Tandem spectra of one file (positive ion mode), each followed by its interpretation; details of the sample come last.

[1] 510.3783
57.0705	9	C4H9+
67.0545	5	C5H7+
69.0703	6	C5H9+
71.0859	9	C5H11+
73.0288	7	C3H5O2+
79.0544	6	C6H7+
81.0700	20	C6H9+
83.0856	7	C6H11+
85.1014	7	C6H13+
89.0598	18
95.0856	20	C7H11+
97.1013	6	C7H13+
99.0442	5	C5H7O2+
101.0714	5
109.1012	15	C8H13+
119.0858	6	C9H11+
121.1010	6
123.1169	9	C9H15+
131.0851	5	C10H11+
133.0859	8
133.1016	7	C10H13+
135.1171	6	C10H15+
145.1014	5	C11H13+
205.1231	5	C13H17O2+
245.2259	32	C18H29+
271.1686	5	C18H23O2+
324.2527	9	C19H34NO3+
383.2953	45	C26H39O2+
384.3001	4
393.2780	5	C27H37O2+
411.2890	86	C27H39O3+ (C2H13NO3 lost)
412.2912	6
425.3073	5	C28H41O3+ (CH11NO3 lost)
443.3146	100	C28H43O4+ (CH9NO2 lost)
444.3209	10
467.4187	5
Best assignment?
Best ion formula, uncertain: C29H52NO6+. Estimated probability 0.87. Observed at 348 s.

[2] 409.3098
55.0547	4	C4H7+
57.0703	28	C4H9+
67.0545	9	C5H7+
69.0702	69	C5H9+
71.0858	15	C5H11+
81.0701	15	C6H9+
83.0856	26	C6H11+
89.0596	9
93.0697	9	C7H9+
95.0855	19	C7H11+
97.0648	7	C6H9O+
97.1010	3	C7H13+
105.0698	4	C8H9+
107.0855	8	C8H11+
109.1012	16	C8H13+
119.0852	6	C9H11+
121.1009	3
123.1170	7	C9H15+
133.0856	5
133.1016	3	C10H13+
135.1167	6	C10H15+
143.0822	4
149.1327	3	C11H17+
159.1165	3	C12H15+
171.1162	3	C13H15+
173.0959	7	C12H13O+
199.1111	3	C14H15O+
201.1272	8	C14H17O+
227.1435	4	C16H19O+
228.1513	3
267.1735	14	C19H23O+
283.1681	4	C19H23O2+
284.1770	37	C19H24O2+•
285.1828	10
391.3003	10	C28H39O+ (H2O lost)
409.3098	100	C28H41O2+ (precursor)
Best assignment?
Best ion formula, uncertain: C28H41O2+. Estimated probability 0.89. Observed at 337 s.

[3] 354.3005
55.0547	6	C4H7+
57.0703	4	C4H9+
60.0448	36	C2H6NO+
67.0545	5	C5H7+
69.0702	15	C5H9+
81.0700	11	C6H9+
83.0857	13	C6H11+
93.0699	3	C7H9+
95.0855	12	C7H11+
97.1012	11	C7H13+
107.0855	4	C8H11+
109.1012	8	C8H13+
111.1168	4	C8H15+
114.1277	6	C7H16N+
119.0856	4	C9H11+
121.1012	4
123.1168	5	C9H15+
133.1011	5	C10H13+
135.1166	3	C10H15+
137.0962	3	C9H13O+
142.1591	4	C9H20N+
147.1168	5	C11H15+
149.1325	4	C11H17+
154.1223	3	C9H16NO+
161.1329	4	C12H17+
163.1479	3	C12H19+
182.1538	3	C11H20NO+
214.1801	4	C12H24NO2+
245.2261	8	C18H29+
263.2369	8	C18H31O+ (C3H9NO2 lost)
280.2630	14	C18H34NO+ (C3H6O2 lost)
308.8990	3
312.2890	47	C19H38NO2+ (C2H2O lost)
313.2918	4
322.2744	4	C20H36NO2+ (CH4O lost)
354.3005	100	C21H40NO3+ (precursor)
Best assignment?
Ion formula C21H40NO3+; adduct and structure open. Class: Fatty Acyls. Estimated probability 1.00. Observed at 336 s.

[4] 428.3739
55.0546	5	C4H7+
57.0704	15	C4H9+
67.0547	13	C5H7+
69.0703	26	C5H9+
71.0858	100	C5H11+
81.0700	40	C6H9+
83.0857	31	C6H11+
95.0858	37	C7H11+
97.1014	18	C7H13+
99.0805	95	C6H11O+
105.0706	9	C8H9+
107.0855	13	C8H11+
109.1014	36	C8H13+
113.1244	8
123.0796	7	C8H11O+
125.0966	12	C8H13O+
135.0811	9	C9H11O+
135.1170	8	C10H15+
153.0910	13	C9H13O2+
245.2262	9
263.2365	13
393.3372	52	C25H45O3+ (H2O + NH3 lost)
411.3510	27
What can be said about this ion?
Ion formula C25H50NO4+; adduct and structure open. Estimated probability 0.96. Observed at 355 s.

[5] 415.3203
55.0548	6	C4H7+
57.0703	56	C4H9+
69.0702	16	C5H9+
71.0858	80	C5H11+
81.0701	29	C6H9+
83.0856	24	C6H11+
85.1018	6	C6H13+
89.0597	6
93.0700	10	C7H9+
95.0856	37	C7H11+
97.0646	14	C6H9O+
97.1012	23	C7H13+
104.0708	19
107.0857	19	C8H11+
109.0647	6	C7H9O+
109.1012	22	C8H13+
119.0858	51	C9H11+
120.0809	9
123.1172	19	C9H15+
133.0860	7
133.1017	20	C10H13+
135.1165	7	C10H15+
145.1017	10	C11H13+
147.1168	21	C11H15+
163.1484	6	C12H19+
180.1009	6
183.1171	16	C14H15+
189.0911	6	C12H13O2+
197.1328	23	C15H17+
223.1468	6
239.1794	100	C18H23+
241.1579	5	C17H21O+
245.2276	5	C18H29+
257.1894	67	C18H25O+
397.3097	52	C27H41O2+ (H2O lost)
415.3207	37	C27H43O3+ (precursor)
Identity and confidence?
Ion formula C27H43O3+; adduct and structure open. Estimated probability 1.00. Observed at 338 s.

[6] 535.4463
57.0704	3
81.0700	3
84.0808	39	C5H10N+
89.0596	2
95.0857	4
128.0706	5	C6H10NO2+
130.0863	14	C6H12NO2+
173.0919	2
252.2680	4	C17H34N+
304.2996	32	C21H38N+
306.3137	6
321.3254	3
322.3106	3
350.3070	4
363.3363	14	C23H43N2O+
364.3203	29	C23H42NO2+
367.3322	28	C22H43N2O2+
409.3426	8	C24H45N2O3+
475.4228	3
493.4365	100	C30H57N2O3+ (C2H2O lost)
494.4395	13
Identity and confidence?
Best ion formula, uncertain: C32H59N2O4+. Estimated probability 0.70. Observed at 349 s.

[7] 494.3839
57.0704	16	C4H9+
67.0547	15	C5H7+
69.0703	14	C5H9+
79.0544	4	C6H7+
81.0701	20	C6H9+
83.0857	4	C6H11+
91.9262	4
93.0699	15	C7H9+
95.0856	16	C7H11+
97.1013	7	C7H13+
101.0710	4
105.0698	4	C8H9+
107.0856	7	C8H11+
109.1013	20	C8H13+
113.0958	5	C7H13O+
119.0856	8	C9H11+
121.1012	7
125.0963	5	C8H13O+
127.1118	6	C8H15O+
131.0853	5	C10H11+
133.1010	9	C10H13+
135.0812	5	C9H11O+
135.1169	6	C10H15+
137.0961	5	C9H13O+
149.0962	5	C10H13O+
149.1321	4	C11H17+
151.1116	5	C10H15O+
154.1228	24	C9H16NO+
165.1282	5	C11H17O+
186.1489	36	C10H20NO2+
276.2332	6	C18H30NO+
277.2153	30	C18H29O2+
308.2580	77	C19H34NO2+
309.2413	5	C19H33O3+
379.3577	5	C25H47O2+
494.3841	100	C29H52NO5+ (precursor)
Which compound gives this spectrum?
Ion formula C29H52NO5+; adduct and structure open. Estimated probability 0.95. Observed at 350 s.

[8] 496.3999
55.0547	2	C4H7+
57.0702	1	C4H9+
67.0546	6	C5H7+
69.0702	5	C5H9+
71.0859	2	C5H11+
73.0289	1	C3H5O2+
79.0546	1	C6H7+
81.0702	7	C6H9+
83.0858	1	C6H11+
89.0597	3
93.0698	2	C7H9+
95.0857	7	C7H11+
97.1013	3	C7H13+
107.0856	2	C8H11+
109.1015	7	C8H13+
119.0855	2	C9H11+
121.1011	4
123.1173	1	C9H15+
131.0857	1	C10H11+
133.1011	1	C10H13+
135.1166	3	C10H15+
137.0968	1	C9H13O+
145.1005	1	C11H13+
154.1230	7	C9H16NO+
186.1492	6	C10H20NO2+
278.2475	4	C18H32NO+
306.2426	2	C19H32NO2+
310.2734	7	C19H36NO2+
432.3470	2	C27H46NO3+ (C2H8O2 lost)
446.3663	1
447.3481	2	C28H47O4+ (CH7NO lost)
464.3744	14	C28H50NO4+ (CH4O lost)
465.3736	1
468.4035	2	C28H54NO4+ (CO lost)
478.3874	2	C29H52NO4+ (H2O lost)
496.3996	100	C29H54NO5+ (precursor)
Annotation?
Ion formula C29H54NO5+; adduct and structure open. Estimated probability 0.96. Observed at 359 s.

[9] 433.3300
57.0703	4	C4H9+
67.0547	3	C5H7+
69.0338	3	C4H5O+
69.0703	9	C5H9+
71.0495	2	C4H7O+
71.0860	3	C5H11+
79.0543	3	C6H7+
81.0702	11	C6H9+
83.0856	3	C6H11+
85.1013	3	C6H13+
93.0700	8	C7H9+
95.0490	2	C6H7O+
95.0855	16	C7H11+
107.0857	10	C8H11+
109.1014	7	C8H13+
119.0857	8	C9H11+
121.1012	6
123.1171	3	C9H15+
131.0861	3	C10H11+
133.1013	3	C10H13+
135.0807	3	C9H11O+
135.1178	6	C10H15+
136.0618	3
139.0363	15
147.1175	2	C11H15+
149.1326	2	C11H17+
153.0911	33	C9H13O2+
159.1171	3	C12H15+
173.1323	3	C13H17+
257.1889	3	C18H25O+
261.3263	2
341.3214	3	C25H41+ (C2H4O4 lost)
369.3175	9
387.3262	11	C26H43O2+ (CH2O2 lost)
415.3214	7	C27H43O3+ (H2O lost)
433.3297	100	C27H45O4+ (precursor)
Best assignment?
Ion formula C27H45O4+; adduct and structure open. Estimated probability 0.94. Observed at 336 s.

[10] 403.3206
55.0547	3	C4H7+
57.0704	8	C4H9+
69.0703	6	C5H9+
71.0859	7	C5H11+
75.0673	3
81.0701	29	C6H9+
83.0857	12	C6H11+
93.0700	8	C7H9+
95.0856	25	C7H11+
97.1012	6	C7H13+
105.0699	5	C8H9+
107.0854	7	C8H11+
109.0646	4	C7H9O+
109.1014	20	C8H13+
119.0856	4	C9H11+
121.1012	14
123.1167	5	C9H15+
127.0759	5	C7H11O2+
131.0858	4	C10H11+
133.1016	7	C10H13+
135.1169	8	C10H15+
143.0847	3	C11H11+
145.1010	4	C11H13+
147.1170	8	C11H15+
148.0751	7
149.1326	6	C11H17+
159.1169	4	C12H15+
179.1065	4	C11H15O2+
213.1638	5	C16H21+
247.2425	7	C18H31+
258.8798	4
361.2722	59	C23H37O3+ (C3H6 lost)
362.2747	35
385.3102	18	C26H41O2+ (H2O lost)
403.3224	100	C26H43O3+ (precursor)
What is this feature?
Ion formula C26H43O3+; adduct and structure open. Estimated probability 0.98. Observed at 342 s.
Possible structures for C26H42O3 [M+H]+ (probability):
- CC(C)CCCC(C)C1CCC2C1(C)CCCC21OC1C=C1CC(O)CCC1=O: 0.07
- CC(C)CCCC(C)C1CCC2C3OC(=O)C4CC(=O)CCC4(C)C3CCC12C: 0.05
- none of these: 0.88

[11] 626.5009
57.0703	17	C4H9+
59.0609	13
67.0546	26	C5H7+
69.0700	20	C5H9+
71.0859	16	C5H11+
79.0545	13	C6H7+
81.0700	50	C6H9+
83.0857	15	C6H11+
93.0701	28	C7H9+
95.0855	49	C7H11+
97.1013	16	C7H13+
99.0807	13	C6H11O+
101.0711	15
105.0701	14	C8H9+
107.0856	23	C8H11+
109.1012	43	C8H13+
111.0805	13	C7H11O+
119.0855	13	C9H11+
121.1010	25
123.1169	20	C9H15+
133.1013	16	C10H13+
135.1167	23	C10H15+
137.0967	14	C9H13O+
147.1168	15	C11H15+
149.1326	21	C11H17+
153.1274	15	C10H17O+
161.1327	12	C12H17+
165.1273	12	C11H17O+
183.1379	69	C11H19O2+
261.2208	16	C18H29O+
277.2159	100	C18H29O2+
279.2317	99	C18H31O2+
293.2116	14	C18H29O3+
295.2257	63	C18H31O3+
297.2418	21	C18H33O3+
447.3468	16
Annotation?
Likely formula C36H64O7 ([M+NH4]+, ion C36H68NO7+). Class: Fatty Acyls. Estimated probability 0.91. Observed at 337 s.

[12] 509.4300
57.0704	7	C4H9+
59.0608	7	C2H7N2+
67.0548	2
69.0702	3
81.0701	6	C6H9+
84.0809	33	C5H10N+
89.0598	2
95.0856	3
101.0711	18	C4H9N2O+
109.1013	6	C8H13+
121.1012	2
127.0865	2
130.0861	11	C6H12NO2+
135.1168	3
226.2525	3
256.2271	2
278.2837	39	C19H36N+
280.2994	7	C19H38N+
296.2939	5	C19H38NO+
324.2540	3
324.2889	3
337.3216	15	C21H41N2O+
338.3047	29	C21H40NO2+
341.3159	32	C20H41N2O2+
383.3283	9	C22H43N2O3+
463.4254	2
467.4208	100	C28H55N2O3+ (C2H2O lost)
468.4250	10
491.4227	2
What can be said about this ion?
Best ion formula, uncertain: C30H57N2O4+. Estimated probability 0.78. Observed at 346 s.

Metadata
Source given for the study: environmental samples
Acquired on: Q Exactive
Preparation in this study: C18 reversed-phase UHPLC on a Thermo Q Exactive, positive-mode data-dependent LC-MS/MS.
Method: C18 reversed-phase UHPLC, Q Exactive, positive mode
Data set: EMP 500 Metabolomics
